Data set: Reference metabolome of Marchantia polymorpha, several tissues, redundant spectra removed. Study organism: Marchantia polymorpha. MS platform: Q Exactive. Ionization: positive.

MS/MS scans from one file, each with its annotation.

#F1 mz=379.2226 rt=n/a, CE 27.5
133.0609	1.000 = C4H9N2O3+
87.0559	0.772 = C3H7N2O+
70.0294	0.690 = C3H4NO+
362.1955	0.648
88.0399	0.399 = C3H6NO2+
379.2222	0.393 = C20H31N2O5+ (precursor)
74.0242	0.232 = C2H4NO2+
149.0961	0.173 = C10H13O+
361.2114	0.161
247.1694	0.156 = C16H23O2+ (loss of C4H8N2O3)
131.0858	0.147 = C10H11+
316.1906	0.142 = C19H26NO3+ (loss of CH5NO2)
145.1011	0.133 = C11H13+
93.0705	0.132 = C7H9+
107.0860	0.121 = C8H11+
105.0703	0.116 = C8H9+
163.1123	0.101 = C11H15O+
119.0863	0.097 = C9H11+
91.0548	0.094 = C7H7+
290.2113	0.091 = C18H28NO2+ (loss of C2H3NO3)
187.1485	0.089 = C14H19+ (loss of C6H12N2O5)
133.1009	0.081 = C10H13+
121.1015	0.075 = C9H13+
121.0647	0.073 = C8H9O+
81.0703	0.068 = C6H9+
143.0853	0.065 = C11H11+
67.0549	0.057 = C5H7+
69.0707	0.056 = C5H9+
Annotation?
C20H31N2O5+; most likely C20H30N2O5 as [M+H]+. No structure assigned. Estimated probability 0.84.
Chance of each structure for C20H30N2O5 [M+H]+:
  0.18 CCC=CCC1C(=O)C=CC1CCCCCC(=O)NC(CC(N)=O)C(=O)O (in silico)
  0.82 other

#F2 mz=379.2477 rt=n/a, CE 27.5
83.0864	1.000 = C6H11+
55.0551	0.794 = C4H7+
347.2236	0.727 = C21H31O4+ (loss of CH4O)
67.0551	0.599 = C5H7+
95.0864	0.555 = C7H11+
93.0703	0.501 = C7H9+
91.0549	0.432 = C7H7+
379.2462	0.428 = C22H35O5+ (precursor)
81.0709	0.392 = C6H9+
119.0864	0.390 = C9H11+
105.0702	0.345 = C8H9+
95.0501	0.332 = C6H7O+
79.0549	0.309 = C6H7+
131.0865	0.305 = C10H11+
117.0715	0.296
117.0460	0.281
111.0808	0.275 = C7H11O+
81.0339	0.244 = C5H5O+
92.8860	0.238
140.1500	0.231
83.0498	0.214 = C5H7O+
Which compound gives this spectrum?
The ion is C22H35O5+. Estimated probability 0.97.
Chance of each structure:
  0.09 COC(=O)CCCC(O)C(O)C=CC=CC=CC=CC(O)C1CCCCC1 as [M+H]+
  0.05 CCC(C=CC1C2CC(OO2)C1C=CCCCCCCCCC(=O)OC)OO as [M+H-H2O]+
  0.86 other

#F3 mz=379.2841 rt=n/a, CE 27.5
67.0549	1.000 = C5H7+
81.0705	0.909 = C6H9+
91.0547	0.875 = C7H7+
287.2365	0.779
93.0704	0.744 = C7H9+
105.0701	0.711 = C8H9+
119.0857	0.696 = C9H11+
379.2845	0.676 = C23H39O4+ (precursor)
95.0859	0.616 = C7H11+
79.0547	0.590 = C6H7+
133.1011	0.544 = C10H13+
269.2259	0.542
121.1014	0.540 = C9H13+
131.0856	0.512 = C10H11+
203.1795	0.324 = C15H23+ (loss of C8H16O4)
107.0859	0.319 = C8H11+
147.1168	0.304 = C11H15+
69.0705	0.302 = C5H9+
145.1013	0.284 = C11H13+
171.1166	0.264 = C13H15+
161.1325	0.259 = C12H17+
57.0708	0.251 = C4H9+
143.0854	0.242 = C11H11+
185.1321	0.239 = C14H17+ (loss of C9H22O4)
175.1475	0.236
117.0702	0.223 = C9H9+
135.1166	0.218 = C10H15+
109.1015	0.209 = C8H13+
What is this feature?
The ion is C23H39O4+. Likely class: Glycerolipids. Estimated probability 1.00.

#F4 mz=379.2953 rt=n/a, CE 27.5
84.0813	1.000 = C5H10N+
379.2938	0.100 = C22H39N2O3+ (precursor)
130.0864	0.086 = C6H12NO2+
316.2630	0.053
147.1128	0.033
305.8304	0.033
67.0548	0.031
297.9906	0.029
339.0152	0.029
56.0500	0.026
338.9714	0.026
81.0705	0.020
98.9753	0.020
134.9978	0.020
Best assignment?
C22H39N2O3+; most likely C22H38N2O3 as [M+H]+. No structure assigned. Estimated probability 0.93.

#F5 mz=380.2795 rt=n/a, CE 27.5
254.1749	1.000 = C14H24NO3+ (loss of C8H14O)
380.2792	0.940 = C22H38NO4+ (precursor)
70.0658	0.784 = C4H8N+
83.0734	0.127
69.0581	0.095
226.1791	0.091
98.9757	0.086
297.9922	0.083
56.9655	0.082
339.0178	0.081
274.9762	0.078
140.0023	0.076
84.0812	0.070 = C5H10N+
313.1041	0.062
68.0501	0.060 = C4H6N+
116.9864	0.056
107.0859	0.051 = C8H11+
55.0549	0.047 = C4H7+
What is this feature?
The ion is C22H38NO4+. Estimated probability 0.94.

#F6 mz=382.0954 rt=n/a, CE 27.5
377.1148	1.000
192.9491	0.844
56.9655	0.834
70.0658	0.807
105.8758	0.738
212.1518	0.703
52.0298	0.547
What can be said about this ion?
No confident match or formula.

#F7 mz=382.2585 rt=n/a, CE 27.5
84.0450	1.000 = C4H6NO+
148.0604	0.736 = C5H10NO4+
130.0500	0.574 = C5H8NO3+
382.2570	0.403 = C21H36NO5+ (precursor)
81.0704	0.380 = C6H9+
102.0555	0.358 = C4H8NO2+
69.0705	0.350 = C5H9+
95.0858	0.267 = C7H11+
83.0860	0.136 = C6H11+
109.1013	0.129 = C8H13+
55.0550	0.121 = C4H7+
67.0550	0.089 = C5H7+
105.0701	0.087 = C8H9+
161.1324	0.083 = C12H17+
235.2046	0.071
121.1010	0.066 = C9H13+
124.0922	0.059
56.9655	0.056
107.0860	0.056 = C8H11+
195.0209	0.056
91.0550	0.046 = C7H7+
119.8857	0.045
219.2174	0.045
57.0707	0.044 = C4H9+
92.0036	0.042
83.8707	0.040
Annotation?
C21H36NO5+; most likely C21H35NO5 as [M+H]+. No structure assigned. Estimated probability 0.91.

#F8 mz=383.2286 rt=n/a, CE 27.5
70.0658	1.000 = C4H8N+
127.0867	0.654 = C6H11N2O+
155.0814	0.500 = C7H11N2O2+
86.0969	0.205 = C5H12N+
268.1653	0.203 = C13H22N3O3+ (loss of C5H9NO2)
116.0708	0.170 = C5H10NO2+
240.1707	0.091 = C12H22N3O2+ (loss of C6H9NO3)
383.2269	0.031 = C18H31N4O5+ (precursor)
Which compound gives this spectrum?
C18H31N4O5+; most likely C18H30N4O5 as [M+H]+. No structure assigned. Estimated probability 0.96.
Chance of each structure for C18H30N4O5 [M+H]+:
  0.10 CC(C)CC(NC(=O)C1CCCN1C(=O)C1CCCN1C(=O)CN)C(=O)O (in silico)
  0.06 CCC(C)C(NC(=O)C1CCCN1C(=O)C1CCCN1C(=O)CN)C(=O)O (in silico)
  0.84 other

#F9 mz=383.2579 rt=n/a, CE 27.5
93.0704	1.000 = C7H9+
105.0704	0.917 = C8H9+
119.0857	0.728 = C9H11+
91.0547	0.565 = C7H7+
221.1535	0.526
107.0861	0.512 = C8H11+
95.0861	0.490 = C7H11+
157.1012	0.455 = C12H13+
383.2570	0.443 = C25H35O3+ (precursor)
81.0705	0.382 = C6H9+
95.0498	0.371 = C6H7O+
67.0549	0.368 = C5H7+
142.0782	0.317 = C11H10+•
151.0758	0.315
121.1016	0.306 = C9H13+
147.0806	0.297 = C10H11O+
131.0858	0.295 = C10H11+
123.0806	0.292 = C8H11O+
133.1017	0.284 = C10H13+
145.1014	0.281 = C11H13+
143.0857	0.262 = C11H11+
165.0909	0.262
109.1015	0.247 = C8H13+
79.0548	0.231 = C6H7+
97.0654	0.226 = C6H9O+
109.0653	0.225 = C7H9O+
117.0704	0.216 = C9H9+
149.0965	0.214 = C10H13O+
Best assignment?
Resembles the [M+H-H2O]+ spectrum of 5-[2-(furan-3-yl)ethyl]-8-hydroxy-5,6,8a-trimethyl-3,4,4a,6,7,8-hexahydronaphthalene-1-carboxylic acid (CC1CC(O)C2(C)C(C(=O)O)=CCCC2C1(C)CCc1ccoc1, m/z 315.1955); the precursor differs by +C5H8. Ion formula C25H35O3+. The formula is firmer than the structure.

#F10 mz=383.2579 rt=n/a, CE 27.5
93.0703	1.000 = C7H9+
105.0702	0.784 = C8H9+
95.0860	0.668 = C7H11+
119.0860	0.568 = C9H11+
81.0705	0.538 = C6H9+
121.1011	0.501 = C9H13+
67.0550	0.476 = C5H7+
91.0549	0.469 = C7H7+
221.1532	0.462
107.0857	0.455 = C8H11+
383.2600	0.385 = C25H35O3+ (precursor)
145.1018	0.355 = C11H13+
133.1017	0.320 = C10H13+
151.0759	0.299
109.0654	0.293 = C7H9O+
157.1019	0.292 = C12H13+
147.0812	0.275 = C10H11O+
79.0551	0.272 = C6H7+
131.0862	0.264 = C10H11+
109.1018	0.257 = C8H13+
135.0809	0.238 = C9H11O+
165.0914	0.222
95.0500	0.212 = C6H7O+
149.0967	0.212 = C10H13O+
159.1179	0.211 = C12H15+
97.0655	0.209 = C6H9O+
123.0810	0.183 = C8H11O+
147.1170	0.174 = C11H15+
What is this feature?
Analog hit: 5-[2-(furan-3-yl)ethyl]-8-hydroxy-5,6,8a-trimethyl-3,4,4a,6,7,8-hexahydronaphthalene-1-carboxylic acid | CC1CC(O)C2(C)C(C(=O)O)=CCCC2C1(C)CCc1ccoc1 | [M+H-H2O]+ | delta +68.0626 | +C5H8. Ion formula C25H35O3+. Treat the relationship as a lead only.

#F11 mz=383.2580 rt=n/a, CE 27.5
93.0704	1.000 = C7H9+
105.0702	0.766 = C8H9+
383.2574	0.545 = C25H35O3+ (precursor)
119.0857	0.541 = C9H11+
81.0704	0.514 = C6H9+
221.1540	0.514 = C14H21O2+ (loss of C11H14O)
95.0860	0.490 = C7H11+
121.1014	0.482 = C9H13+
131.0858	0.460 = C10H11+
107.0859	0.439 = C8H11+
91.0549	0.416 = C7H7+
133.1010	0.376 = C10H13+
161.0962	0.370 = C11H13O+
67.0549	0.318 = C5H7+
151.0754	0.312 = C9H11O2+
109.1015	0.299 = C8H13+
95.0494	0.296 = C6H7O+
142.0783	0.282 = C11H10+•
145.1015	0.274 = C11H13+
109.0651	0.273 = C7H9O+
310.3534	0.257
165.0908	0.249 = C10H13O2+
289.7614	0.244
203.1445	0.237 = C14H19O+ (loss of C11H16O2)
121.0643	0.234 = C8H9O+
157.1005	0.234
69.0340	0.228 = C4H5O+
79.0549	0.210 = C6H7+
Which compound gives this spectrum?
C25H35O3+; most likely C25H34O3 as [M+H]+. No structure assigned. Estimated probability 0.72.
Chance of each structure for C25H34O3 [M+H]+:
  0.25 5,6-epoxy-3-hydroxy-5,6-dihydro-12'-apo-beta-caroten-12'-al, CC(C=O)=CC=CC=C(C)C=CC=C(C)C=CC12OC1(C)CC(O)CC2(C)C
  0.04 CC(C=O)=CC=CC=C(C)C=CC=C(C)C=C=C1C(C)(C)CC(O)CC1(C)O
  0.03 CC(C=CC=C(C)C=CC1=C(C)C(=O)C(O)CC1(C)C)=CC=CC=C(C)CO (in silico)
  0.68 other

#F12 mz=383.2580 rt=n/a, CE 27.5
93.0704	1.000 = C7H9+
105.0702	0.777 = C8H9+
95.0859	0.650 = C7H11+
119.0859	0.637 = C9H11+
221.1537	0.607 = C14H21O2+ (loss of C11H14O)
91.0547	0.518 = C7H7+
81.0705	0.512 = C6H9+
133.1012	0.461 = C10H13+
107.0859	0.434 = C8H11+
67.0548	0.386 = C5H7+
383.2596	0.357 = C25H35O3+ (precursor)
55.0550	0.291 = C4H7+
121.1015	0.285 = C9H13+
123.0807	0.276 = C8H11O+
149.0959	0.273 = C10H13O+
203.1434	0.269 = C14H19O+ (loss of C11H16O2)
145.1015	0.258 = C11H13+
165.0909	0.258 = C10H13O2+
109.1017	0.255 = C8H13+
157.1013	0.238 = C12H13+
95.0494	0.209 = C6H7O+
121.0644	0.200 = C8H9O+
83.0497	0.191 = C5H7O+
135.0808	0.188 = C9H11O+
170.1078	0.186
151.0758	0.184 = C9H11O2+
109.0650	0.183 = C7H9O+
310.0253	0.183
What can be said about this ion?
The ion is C25H35O3+. Estimated probability 1.00.

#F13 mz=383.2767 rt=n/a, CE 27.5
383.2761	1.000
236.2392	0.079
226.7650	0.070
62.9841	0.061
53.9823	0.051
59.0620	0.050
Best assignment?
Unassigned.

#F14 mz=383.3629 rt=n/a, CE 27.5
72.0814	1.000 = C4H10N+
55.0550	0.076 = C4H7+
322.0442	0.046
92.9431	0.035
What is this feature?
The ion is C23H47N2O2+. Estimated probability 0.92.
Chance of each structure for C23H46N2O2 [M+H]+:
  0.10 N-[(2S)-1-amino-3-methyl-1-oxobutan-2-yl]octadecanamide, CCCCCCCCCCCCCCCCCC(=O)NC(C(N)=O)C(C)C
  0.04 N-[(2S)-2-amino-3-methylbutanoyl]octadecanamide, CCCCCCCCCCCCCCCCCC(=O)NC(=O)C(N)C(C)C
  0.86 other

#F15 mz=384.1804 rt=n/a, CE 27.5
107.0495	1.000 = C7H7O+
137.0598	0.801 = C8H9O2+
367.1535	0.711
91.0546	0.275 = C7H7+
384.1792	0.218 = C22H26NO5+ (precursor)
121.0649	0.180 = C8H9O+
119.0495	0.166 = C8H7O+
67.0549	0.158 = C5H7+
159.0810	0.137 = C11H11O+
157.0651	0.132 = C11H9O+
145.0649	0.127 = C10H9O+
185.0966	0.121 = C13H13O+ (loss of C9H13NO4)
135.0440	0.098 = C8H7O2+
161.0958	0.092 = C11H13O+
70.0658	0.086 = C4H8N+
84.0814	0.081 = C5H10N+
147.0444	0.074 = C9H7O2+
133.0650	0.067 = C9H9O+
231.1011	0.067
86.0966	0.062 = C5H12N+
213.0907	0.061 = C14H13O2+ (loss of C8H13NO3)
95.0497	0.059 = C6H7O+
377.9938	0.050
84.0449	0.047 = C4H6NO+
274.8256	0.047
147.0805	0.045 = C10H11O+
131.0852	0.043 = C10H11+
141.0919	0.043 = C8H13O2+
Identity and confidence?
The ion is C22H26NO5+. Estimated probability 0.99.

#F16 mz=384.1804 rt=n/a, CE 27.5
213.0909	1.000 = C14H13O2+ (loss of C8H13NO3)
119.0493	0.937 = C8H7O+
91.0547	0.585 = C7H7+
107.0494	0.348 = C7H7O+
70.0657	0.111 = C4H8N+
137.0596	0.102 = C8H9O2+
121.0650	0.083 = C8H9O+
167.0858	0.072 = C13H11+
86.0970	0.067 = C5H12N+
366.1707	0.067 = C22H24NO4+ (loss of H2O)
241.0867	0.064 = C15H13O3+ (loss of C7H13NO2)
195.0809	0.056 = C14H11O+ (loss of C8H15NO4)
164.0703	0.043 = C9H10NO2+
95.0497	0.035
123.0437	0.035
177.0701	0.034
165.0700	0.032
84.0449	0.030
116.0706	0.030
225.0900	0.029
120.0572	0.028
136.0768	0.028
328.9976	0.023
199.9700	0.020
Annotation?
The ion is C22H26NO5+. Estimated probability 0.93.

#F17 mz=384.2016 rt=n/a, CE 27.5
84.0449	1.000 = C4H6NO+
130.0499	0.583 = C5H8NO3+
148.0605	0.418 = C5H10NO4+
102.0553	0.360 = C4H8NO2+
81.0705	0.184 = C6H9+
79.0550	0.177 = C6H7+
91.0548	0.177 = C7H7+
131.0855	0.139 = C10H11+
105.0702	0.128 = C8H9+
219.1384	0.128 = C14H19O2+ (loss of C5H11NO5)
173.1325	0.116 = C13H17+
117.0701	0.109 = C9H9+
93.0704	0.106 = C7H9+
159.1172	0.105 = C12H15+
107.0497	0.100 = C7H7O+
109.0651	0.100 = C7H9O+
55.0550	0.097 = C4H7+
201.1278	0.095 = C14H17O+ (loss of C5H13NO6)
107.0859	0.094 = C8H11+
119.0860	0.093 = C9H11+
69.0705	0.083 = C5H9+
237.1487	0.073 = C14H21O3+ (loss of C5H9NO4)
67.0550	0.072 = C5H7+
189.1272	0.067 = C13H17O+ (loss of C6H13NO6)
56.0503	0.066 = C3H6N+
97.0651	0.063 = C6H9O+
83.0860	0.062 = C6H11+
121.0652	0.059 = C8H9O+
Annotation?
The ion is C19H30NO7+. Likely class: Carboxylic acids and derivatives. Estimated probability 0.96.

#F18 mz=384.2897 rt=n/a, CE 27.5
384.2892	1.000 = C25H38NO2+ (precursor)
149.0597	0.388 = C9H9O2+
81.0705	0.316 = C6H9+
67.0549	0.304 = C5H7+
131.0495	0.247 = C9H7O+
137.0601	0.227 = C8H9O2+
95.0861	0.180 = C7H11+
103.0547	0.159 = C8H7+
163.0754	0.145 = C10H11O2+
93.0705	0.138 = C7H9+
123.0445	0.135 = C7H7O2+
69.0705	0.129 = C5H9+
145.0653	0.127 = C10H9O+
161.0598	0.119 = C10H9O2+
91.0547	0.101 = C7H7+
117.0698	0.099 = C9H9+
173.0603	0.099 = C11H9O2+
79.0548	0.089 = C6H7+
107.0858	0.072 = C8H11+
105.0702	0.066 = C8H9+
175.0760	0.063 = C11H11O2+
109.1017	0.055 = C8H13+
367.2736	0.043
128.9744	0.042
55.0552	0.041 = C4H7+
140.0002	0.039
Which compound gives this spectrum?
The ion is C25H38NO2+. Estimated probability 0.99.

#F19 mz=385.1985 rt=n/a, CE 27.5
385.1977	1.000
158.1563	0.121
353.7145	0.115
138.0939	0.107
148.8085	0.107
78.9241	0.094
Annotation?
Not annotated.

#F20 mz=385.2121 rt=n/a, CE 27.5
84.0813	1.000 = C5H10N+
126.0915	0.473 = C7H12NO+
385.2118	0.077 = C22H29N2O4+ (precursor)
86.0969	0.047 = C5H12N+
322.1757	0.040
81.0706	0.032
168.2121	0.032
56.0502	0.030
53.9417	0.024
Which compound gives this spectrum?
The ion is C22H29N2O4+. Estimated probability 0.94.

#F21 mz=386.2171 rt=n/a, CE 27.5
84.0448	1.000 = C4H6NO+
102.0551	0.945 = C4H8NO2+
130.0500	0.867 = C5H8NO3+
148.0605	0.704 = C5H10NO4+
81.0703	0.607 = C6H9+
175.1495	0.462 = C13H19+
95.0859	0.447 = C7H11+
76.0418	0.404
67.0549	0.381 = C5H7+
93.0708	0.368 = C7H9+
78.9036	0.353
What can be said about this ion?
C19H32NO7+; most likely C19H31NO7 as [M+H]+. No structure assigned. Estimated probability 0.93.

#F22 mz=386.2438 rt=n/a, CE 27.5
72.0815	1.000 = C4H10N+
84.0814	0.848 = C5H10N+
112.1125	0.575 = C7H14N+
386.2440	0.310 = C22H32N3O3+ (precursor)
129.1395	0.149 = C7H17N2+
369.2188	0.140 = C22H29N2O3+ (loss of NH3)
70.0660	0.087 = C4H8N+
271.1810	0.085 = C17H23N2O+ (loss of C5H9NO2)
294.1498	0.072 = C19H20NO2+ (loss of C3H12N2O)
368.1150	0.071
250.1237	0.069
325.2272	0.068
86.0972	0.063 = C5H12N+
368.2346	0.062 = C22H30N3O2+ (loss of H2O)
146.0609	0.061 = C9H8NO+
283.6861	0.061
165.0709	0.057 = C13H9+
164.0712	0.056 = C9H10NO2+
98.0974	0.049 = C6H12N+
274.0739	0.048
109.1086	0.040
55.0551	0.036
Which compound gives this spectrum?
C22H32N3O3+; most likely C22H31N3O3 as [M+H]+. No structure assigned. Estimated probability 0.79.
